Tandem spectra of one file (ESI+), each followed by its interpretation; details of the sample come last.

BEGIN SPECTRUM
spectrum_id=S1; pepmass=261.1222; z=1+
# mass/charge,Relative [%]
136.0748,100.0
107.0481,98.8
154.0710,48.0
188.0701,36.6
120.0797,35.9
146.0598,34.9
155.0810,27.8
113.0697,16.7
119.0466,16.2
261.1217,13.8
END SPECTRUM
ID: cyclo(tyrosyl-prolyl), O=C1NC(Cc2ccc(O)cc2)C(=O)N2CCCC12 or a close isomer (C14H16N2O3, [M+H]+). Class: Carboxylic acids and derivatives. Estimated probability 0.91. tR 1.7 min.
Possible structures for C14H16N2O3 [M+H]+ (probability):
cyclo(tyrosyl-prolyl), O=C1NC(Cc2ccc(O)cc2)C(=O)N2CCCC12 (91%)
not listed (9%)
Peak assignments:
107.0481 = C7H7O+
113.0697 = C5H9N2O+
120.0797 = C8H10N+
136.0748 = C8H10NO+
146.0598 = C9H8NO+
155.0810 = C7H11N2O2+
188.0701 = C11H10NO2+
261.1217 = C14H17N2O3+ precursor

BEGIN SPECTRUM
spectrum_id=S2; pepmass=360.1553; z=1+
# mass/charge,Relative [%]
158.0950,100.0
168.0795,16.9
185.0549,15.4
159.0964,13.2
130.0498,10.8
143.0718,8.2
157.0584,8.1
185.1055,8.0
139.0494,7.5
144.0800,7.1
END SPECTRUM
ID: Likely formula C18H21N3O5 ([M+H]+, ion C18H22N3O5+). Estimated probability 0.95. tR 1.9 min.
Possible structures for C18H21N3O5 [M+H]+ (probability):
CC1NC(C(=O)NC(CCC(=O)O)C(=O)O)Cc2c1[nH]c1ccccc21 (in silico) (22%)
not listed (78%)
Peak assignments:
130.0498 = C5H8NO3+
139.0494 = C6H7N2O2+
144.0800 = C10H10N+
157.0584 = C6H9N2O3+
158.0950 = C11H12N+
168.0795 = C12H10N+
185.0549 = C7H9N2O4+
185.1055 = C12H13N2+

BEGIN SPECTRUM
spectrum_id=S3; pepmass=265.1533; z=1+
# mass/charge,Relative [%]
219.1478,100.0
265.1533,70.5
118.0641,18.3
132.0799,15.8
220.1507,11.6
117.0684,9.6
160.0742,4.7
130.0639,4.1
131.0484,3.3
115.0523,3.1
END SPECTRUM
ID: Likely formula C14H20N2O3 ([M+H]+, ion C14H21N2O3+). Estimated probability 0.87. tR 1.9 min.
Peak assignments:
117.0684 = C9H9+
118.0641 = C8H8N+
130.0639 = C9H8N+
132.0799 = C9H10N+
160.0742 = C10H10NO+
219.1478 = C13H19N2O+
265.1533 = C14H21N2O3+ precursor

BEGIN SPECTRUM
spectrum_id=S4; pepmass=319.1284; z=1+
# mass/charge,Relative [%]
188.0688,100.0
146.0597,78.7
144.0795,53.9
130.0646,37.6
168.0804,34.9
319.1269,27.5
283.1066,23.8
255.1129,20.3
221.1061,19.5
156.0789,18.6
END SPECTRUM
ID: Likely formula C16H18N2O5 ([M+H]+, ion C16H19N2O5+). Estimated probability 0.91. tR 1.9 min.
Possible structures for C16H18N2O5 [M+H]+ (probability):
O=C(O)CCCC(=O)NC(Cc1c[nH]c2ccccc12)C(=O)O (in silico) (10%)
C=C(C(=O)NC(Cc1c[nH]c2ccccc12)C(=O)O)C(O)CO (in silico) (3%)
not listed (87%)
Peak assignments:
130.0646 = C9H8N+
144.0795 = C10H10N+
146.0597 = C9H8NO+
156.0789 = C11H10N+
168.0804 = C12H10N+
188.0688 = C11H10NO2+
221.1061 = C15H13N2+
283.1066 = C16H15N2O3+
319.1269 = C16H19N2O5+ precursor

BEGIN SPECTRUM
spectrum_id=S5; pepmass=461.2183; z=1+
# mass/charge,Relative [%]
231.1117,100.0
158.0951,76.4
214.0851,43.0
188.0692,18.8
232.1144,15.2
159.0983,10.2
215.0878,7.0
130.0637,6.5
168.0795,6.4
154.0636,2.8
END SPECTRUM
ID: The ion is C26H29N4O4+. Estimated probability 1.00. tR 1.9 min.
Peak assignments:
130.0637 = C9H8N+
158.0951 = C11H12N+
168.0795 = C12H10N+
188.0692 = C11H10NO2+
214.0851 = C13H12NO2+
231.1117 = C13H15N2O2+

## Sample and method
Source given for the study: food metagenome
MS platform: maXis
Setting: liquid
Food category: food_source_plant
Extract: ethanol-water (9:1)
Method: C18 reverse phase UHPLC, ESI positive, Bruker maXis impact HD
Material: Soy_sauce
Data set: GFOP - Food - Beverage - Data set 1
